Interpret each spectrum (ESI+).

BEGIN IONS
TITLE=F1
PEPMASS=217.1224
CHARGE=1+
95.049 8 C6H7O+ (C8H10O lost)
133.101 7 C10H13+ (C4H4O2 lost)
135.081 8 C9H11O+ (C5H6O lost)
147.081 8 C10H11O+ (C4H6O lost)
155.071 12
161.096 20 C11H13O+ (C3H4O lost)
161.133 7 C12H17+ (C2O2 lost)
189.091 20 C12H13O2+ (C2H4 lost)
189.128 15 C13H17O+ (CO lost)
217.122 100 precursor
END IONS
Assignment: Ion formula C14H17O2+; adduct and structure open. Observed at 8.7 min.

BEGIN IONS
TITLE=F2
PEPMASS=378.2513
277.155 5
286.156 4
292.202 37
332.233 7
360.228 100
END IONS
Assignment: No confident match or formula. Observed at 5.8 min.

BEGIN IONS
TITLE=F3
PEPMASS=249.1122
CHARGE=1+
99.044 12 C5H7O2+ (C9H10O2 lost)
149.060 100 C9H9O2+ (C5H8O2 lost)
175.075 67 C11H11O2+ (C3H6O2 lost)
175.112 25 C12H15O+ (C2H2O3 lost)
189.091 12 C12H13O2+ (C2H4O2 lost)
203.107 47 C13H15O2+ (CH2O2 lost)
221.118 32 C13H17O3+ (CO lost)
231.102 19 C14H15O3+ (H2O lost)
232.170 21
249.113 37 precursor
END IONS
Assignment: Ion formula C14H17O4+; adduct and structure open. Observed at 6.5 min.

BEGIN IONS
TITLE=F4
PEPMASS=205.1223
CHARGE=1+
107.049 3 C7H7O+ (C6H10O lost)
135.081 10 C9H11O+ (C4H6O lost)
149.060 2 C9H9O2+ (C4H8 lost)
149.096 5 C10H13O+ (C3H4O lost)
159.081 2 C11H11O+ (C2H6O lost)
163.112 3 C11H15O+ (C2H2O lost)
177.091 14 C11H13O2+ (C2H4 lost)
177.127 25 C12H17O+ (CO lost)
187.112 3 C13H15O+ (H2O lost)
205.122 100 precursor
END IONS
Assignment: Ion formula C13H17O2+; adduct and structure open. Observed at 8.0 min.

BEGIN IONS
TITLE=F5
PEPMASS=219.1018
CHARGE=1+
135.081 7 C9H11O+ (C4H4O2 lost)
145.065 23 C10H9O+ (C3H6O2 lost)
149.060 31 C9H9O2+ (C4H6O lost)
163.076 6 C10H11O2+ (C3H4O lost)
173.096 40 C12H13O+ (CH2O2 lost)
191.071 18 C11H11O3+ (C2H4 lost)
191.107 10 C12H15O2+ (CO lost)
201.091 26 C13H13O2+ (H2O lost)
201.128 8
219.102 100 precursor
END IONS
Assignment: Ion formula C13H15O3+; adduct and structure open. Observed at 6.6 min.

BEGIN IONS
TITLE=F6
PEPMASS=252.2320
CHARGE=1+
95.085 7 C7H11+ (C9H19NO lost)
109.101 5 C8H13+ (C8H17NO lost)
123.117 7 C9H15+ (C7H15NO lost)
135.117 5 C10H15+ (C6H15NO lost)
137.133 7 C10H17+ (C6H13NO lost)
147.117 4
151.148 6 C11H19+ (C5H11NO lost)
217.195 45 C16H25+ (H2O + NH3 lost)
235.206 55 C16H27O+ (NH3 lost)
252.232 100 precursor
END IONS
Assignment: Ion formula C16H30NO+; adduct and structure open. Observed at 8.1 min.

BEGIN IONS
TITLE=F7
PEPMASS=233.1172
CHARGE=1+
135.081 15 C9H11O+ (C5H6O2 lost)
149.060 15 C9H9O2+ (C5H8O lost)
159.081 3 C11H11O+ (C3H6O2 lost)
177.091 8 C11H13O2+ (C3H4O lost)
187.112 7 C13H15O+ (CH2O2 lost)
191.107 16 C12H15O2+ (C2H2O lost)
205.086 8 C12H13O3+ (C2H4 lost)
205.122 21 C13H17O2+ (CO lost)
215.143 4
233.117 100 precursor
END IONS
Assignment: Ion formula C14H17O3+; adduct and structure open. Observed at 7.9 min.

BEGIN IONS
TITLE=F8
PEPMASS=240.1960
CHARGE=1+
95.085 32 C7H11+ (C7H15NO2 lost)
97.065 43 C6H9O+ (C8H17NO lost)
121.101 67 C9H13+ (C5H13NO2 lost)
135.117 25 C10H15+ (C4H11NO2 lost)
177.164 58 C13H21+ (CH5NO2 lost)
187.148 26 C14H19+ (2 H2O + NH3 lost)
195.174 26 C13H23O+ (CH3NO lost)
205.159 48 C14H21O+ (H2O + NH3 lost)
223.169 100 C14H23O2+ (NH3 lost)
240.196 42 precursor
END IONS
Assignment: Ion formula C14H26NO2+; adduct and structure open. Observed at 6.9 min.

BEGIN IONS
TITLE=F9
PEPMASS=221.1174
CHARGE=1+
135.080 14 C9H11O+ (C4H6O2 lost)
149.060 100 C9H9O2+ (C4H8O lost)
149.096 13 C10H13O+ (C3H4O2 lost)
151.075 19 C9H11O2+ (C4H6O lost)
165.091 10 C10H13O2+ (C3H4O lost)
175.112 16 C12H15O+ (CH2O2 lost)
179.107 12 C11H15O2+ (C2H2O lost)
193.086 45 C11H13O3+ (C2H4 lost)
203.107 33 C13H15O2+ (H2O lost)
221.117 91 precursor
END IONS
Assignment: Ion formula C13H17O3+; adduct and structure open. Observed at 7.0 min.

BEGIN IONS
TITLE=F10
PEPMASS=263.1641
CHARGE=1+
149.060 99 C9H9O2+ (C7H14O lost)
177.091 14 C11H13O2+ (C5H10O lost)
189.091 24 C12H13O2+ (C4H10O lost)
189.128 8 C13H17O+ (C3H6O2 lost)
201.128 11 C14H17O+ (C2H6O2 lost)
217.123 14 C14H17O2+ (C2H6O lost)
217.159 8 C15H21O+ (CH2O2 lost)
235.133 9 C14H19O3+ (C2H4 lost)
245.154 15 C16H21O2+ (H2O lost)
263.164 100 precursor
END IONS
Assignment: C16H23O3+; most likely C16H22O3 as [M+H]+. No structure assigned. Observed at 6.9 min.

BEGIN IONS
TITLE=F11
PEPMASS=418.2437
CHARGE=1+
101.060 6 C5H9O2+
111.044 22 C6H7O2+
129.055 28 C6H9O3+
147.065 4 C6H11O4+
183.102 24 C10H15O3+
201.113 100 C10H17O4+
255.160 8 C14H23O4+ (C6H13NO4 lost)
311.149 6
329.160 9
401.218 23 C20H33O8+ (NH3 lost)
END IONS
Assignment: C20H32O8, [M+NH4]+: (AA-BD)2 cylic or an isomer (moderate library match). C1CCCC(=O)OCCCCOC(=O)CCCCC(=O)OCCCCOC1=O. Observed at 7.1 min.

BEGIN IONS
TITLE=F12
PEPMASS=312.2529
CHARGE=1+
128.954 12
165.128 10 C11H17O+ (C7H17NO2 lost)
195.138 6 C12H19O2+ (C6H15NO lost)
196.141 8
241.193 6
259.205 10 C18H27O+ (2 H2O + NH3 lost)
277.216 100 C18H29O2+ (H2O + NH3 lost)
294.243 24 C18H32NO2+ (H2O lost)
295.227 74 C18H31O3+ (NH3 lost)
312.252 13 precursor
END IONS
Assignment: Ion formula C18H34NO3+; adduct and structure open. Observed at 7.8 min.

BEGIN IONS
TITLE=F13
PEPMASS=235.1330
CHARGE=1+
95.049 4 C6H7O+ (C8H12O2 lost)
113.060 100 C6H9O2+ (C8H10O lost)
128.954 5
135.081 4
149.060 4 C9H9O2+ (C5H10O lost)
175.112 4
179.107 3
189.128 5 C13H17O+ (CH2O2 lost)
217.123 5 C14H17O2+ (H2O lost)
235.134 19 precursor
END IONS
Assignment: Ion formula C14H19O3+; adduct and structure open. Observed at 6.8 min.

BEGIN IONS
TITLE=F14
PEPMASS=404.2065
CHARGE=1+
91.054 100 C7H7+
97.028 5 C5H5O2+
105.033 14 C7H5O+
107.049 17 C7H7O+
111.044 7 C6H7O2+
127.039 5 C6H7O3+
129.055 25 C6H9O3+
147.065 62 C6H11O4+
253.108 11
359.150 10 C20H23O6+ (C2H7N lost)
END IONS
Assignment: Ion formula C22H30NO6+; adduct and structure open. Observed at 5.9 min.

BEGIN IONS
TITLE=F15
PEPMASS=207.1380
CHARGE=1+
90.993 15
109.138 20
134.978 17
147.145 13
149.132 53 C11H17+ (C2H2O2 lost)
151.025 17
161.163 13
165.120 24
179.142 37 C12H19O+ (CO lost)
189.128 100 C13H17O+ (H2O lost)
END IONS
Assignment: Ion formula C13H19O2+; adduct and structure open. Observed at 8.8 min.
Ranked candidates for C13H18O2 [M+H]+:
  0.15 10beta-12,13-dinor-8-oxo-6-eremophilen-11-al, CC1CCCC2CC(=O)C(C=O)=CC12C
  0.85 other

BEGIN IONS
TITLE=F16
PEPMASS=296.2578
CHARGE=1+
95.085 42 C7H11+
109.101 45 C8H13+ (C10H21NO2 lost)
121.101 33 C9H13+ (C9H21NO2 lost)
123.117 21 C9H15+ (C9H19NO2 lost)
127.112 41 C8H15O+ (C10H19NO lost)
135.117 43 C10H15+ (C8H19NO2 lost)
149.132 23 C11H17+ (C7H17NO2 lost)
233.227 29 C17H29+ (CH5NO2 lost)
261.222 39 C18H29O+ (H2O + NH3 lost)
279.232 100 C18H31O2+ (NH3 lost)
END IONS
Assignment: Ion formula C18H34NO2+; adduct and structure open. Observed at 7.7 min.

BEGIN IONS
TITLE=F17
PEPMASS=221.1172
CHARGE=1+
99.044 100 C5H7O2+ (C8H10O lost)
142.996 3
147.081 3
161.096 2
163.112 3
175.075 3
175.112 10 C12H15O+ (CH2O2 lost)
203.107 11 C13H15O2+ (H2O lost)
203.143 4
221.118 29 precursor
END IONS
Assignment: Ion formula C13H17O3+; adduct and structure open. Observed at 5.9 min.

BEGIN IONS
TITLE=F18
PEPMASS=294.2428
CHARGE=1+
127.112 5 C8H15O+ (C10H17NO lost)
151.112 7 C10H15O+ (C8H17NO lost)
165.128 6 C11H17O+ (C7H15NO lost)
168.138 5 C10H18NO+ (C8H14O lost)
179.143 24 C12H19O+ (C6H13NO lost)
231.211 5 C17H27+ (CH5NO2 lost)
249.222 6 C17H29O+ (CH3NO lost)
259.206 7 C18H27O+ (H2O + NH3 lost)
277.216 100 C18H29O2+ (NH3 lost)
294.243 30 precursor
END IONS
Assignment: Ion formula C18H32NO2+; adduct and structure open. Observed at 8.5 min.

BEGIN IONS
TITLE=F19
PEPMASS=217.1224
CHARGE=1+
111.044 4 C6H7O2+ (C8H10 lost)
147.080 4 C10H11O+ (C4H6O lost)
149.060 4 C9H9O2+ (C5H8 lost)
155.070 12
161.096 10 C11H13O+ (C3H4O lost)
173.081 8
175.112 7 C12H15O+ (C2H2O lost)
189.091 14 C12H13O2+ (C2H4 lost)
189.128 8 C13H17O+ (CO lost)
217.122 100 precursor
END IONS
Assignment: Ion formula C14H17O2+; adduct and structure open. Observed at 6.6 min.

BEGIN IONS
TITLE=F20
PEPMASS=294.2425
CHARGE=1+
121.101 4 C9H13+ (C9H19NO2 lost)
139.112 6 C9H15O+ (C9H17NO lost)
165.127 5 C11H17O+ (C7H15NO lost)
168.139 4
179.143 8 C12H19O+ (C6H13NO lost)
249.221 4 C17H29O+ (CH3NO lost)
259.206 10 C18H27O+ (H2O + NH3 lost)
276.232 4
277.216 100 C18H29O2+ (NH3 lost)
294.242 90 precursor
END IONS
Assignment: Ion formula C18H32NO2+; adduct and structure open. Observed at 7.3 min.

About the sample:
Source: Homo sapiens
MS platform: LTQ Orbitrap Velos
Preparation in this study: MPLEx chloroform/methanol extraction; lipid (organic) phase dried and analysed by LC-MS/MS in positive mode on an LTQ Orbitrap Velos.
Method: lipidomics, positive mode
Treatment: MERS-CoV delta4b mutant infection
Material: Calu-3 2B4 cells
Time: 7 hours
Study: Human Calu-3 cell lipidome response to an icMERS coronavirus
